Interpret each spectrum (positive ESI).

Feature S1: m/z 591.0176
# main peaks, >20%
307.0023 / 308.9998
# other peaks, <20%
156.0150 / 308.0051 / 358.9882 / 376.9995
The ion is C20H18Cl2N8NaO4S2+. Class: Benzene and substituted derivatives. RT = 2.9 min

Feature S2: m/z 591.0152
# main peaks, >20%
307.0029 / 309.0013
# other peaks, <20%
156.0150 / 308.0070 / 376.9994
The ion is C20H18Cl2N8NaO4S2+. Class: Benzene and substituted derivatives. RT = 3.0 min

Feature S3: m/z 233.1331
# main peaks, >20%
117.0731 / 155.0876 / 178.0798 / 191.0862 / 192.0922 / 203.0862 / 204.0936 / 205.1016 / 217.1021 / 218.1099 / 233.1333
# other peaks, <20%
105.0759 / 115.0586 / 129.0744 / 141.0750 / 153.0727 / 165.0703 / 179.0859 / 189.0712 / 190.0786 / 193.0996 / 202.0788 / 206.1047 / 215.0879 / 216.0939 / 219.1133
The ion is C18H17+. RT = 4.3 min

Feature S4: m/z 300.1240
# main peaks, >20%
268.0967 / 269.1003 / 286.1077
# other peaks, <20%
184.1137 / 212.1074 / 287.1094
C17H18NO4+; most likely C17H17NO4 as [M+H]+. No structure assigned. RT = 4.8 min.
Candidates for C17H17NO4 [M+H]+, with the chance of each: 0.20 COC(=O)c1cc2cc3c4c(c2oc1=O)CCCN4CCC3 (in silico); 0.80 none of these

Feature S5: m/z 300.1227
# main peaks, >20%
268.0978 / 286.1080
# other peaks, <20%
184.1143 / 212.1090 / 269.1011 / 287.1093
C17H18NO4+; most likely C17H17NO4 as [M+H]+. No structure assigned. Class: Coumarins and derivatives. RT = 4.8 min.
Candidates for C17H17NO4 [M+H]+, with the chance of each: 0.20 COC(=O)c1cc2cc3c4c(c2oc1=O)CCCN4CCC3 (in silico); 0.80 none of these

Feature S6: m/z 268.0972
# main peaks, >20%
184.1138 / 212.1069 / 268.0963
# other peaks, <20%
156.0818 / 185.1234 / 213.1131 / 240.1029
The ion is C16H14NO3+. RT = 4.8 min.
Candidates for C16H15NO4 [M+H-H2O]+, with the chance of each: 0.30 Coumarin 343, O=C(O)c1cc2cc3c4c(c2oc1=O)CCCN4CCC3; 0.70 none of these

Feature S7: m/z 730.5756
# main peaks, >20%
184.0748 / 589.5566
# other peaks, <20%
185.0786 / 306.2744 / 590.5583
The ion is C41H81NO7P+. RT = 8.0 min

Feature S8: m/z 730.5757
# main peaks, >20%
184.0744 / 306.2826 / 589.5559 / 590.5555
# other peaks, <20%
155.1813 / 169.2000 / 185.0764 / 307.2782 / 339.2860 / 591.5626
The ion is C41H81NO7P+. RT = 8.5 min

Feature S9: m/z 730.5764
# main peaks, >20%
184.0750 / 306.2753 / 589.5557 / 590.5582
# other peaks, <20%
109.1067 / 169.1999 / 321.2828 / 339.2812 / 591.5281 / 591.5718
The ion is C41H81NO7P+. RT = 8.6 min

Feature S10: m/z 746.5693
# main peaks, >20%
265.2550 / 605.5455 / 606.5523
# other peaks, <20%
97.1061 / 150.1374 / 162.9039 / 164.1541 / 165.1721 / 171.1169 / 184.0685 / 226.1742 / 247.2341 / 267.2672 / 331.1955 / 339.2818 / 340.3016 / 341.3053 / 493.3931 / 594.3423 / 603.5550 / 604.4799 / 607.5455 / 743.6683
The ion is C41H81NO8P+. RT = 9.5 min

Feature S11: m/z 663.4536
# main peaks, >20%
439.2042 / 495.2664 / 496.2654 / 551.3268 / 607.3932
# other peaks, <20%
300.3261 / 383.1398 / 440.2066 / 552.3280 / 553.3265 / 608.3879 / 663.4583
[M+H]+, C42H63O4P, CC(C)(C)c1ccc(OP(=O)(Oc2ccc(C(C)(C)C)cc2C(C)(C)C)Oc2ccc(C(C)(C)C)cc2C(C)(C)C)c(C(C)(C)C)c1, Tris(2,4-di-tert-butylphenyl)phosphate [level 2] A positional isomer or stereoisomer could give the same spectrum. RT = 10.3 min

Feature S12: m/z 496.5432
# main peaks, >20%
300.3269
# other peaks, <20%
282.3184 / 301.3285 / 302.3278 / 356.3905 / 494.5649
The ion is C33H70NO+. RT = 11.6 min

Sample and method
Acquired on: maXis
Run type: pooled QC
Dataset: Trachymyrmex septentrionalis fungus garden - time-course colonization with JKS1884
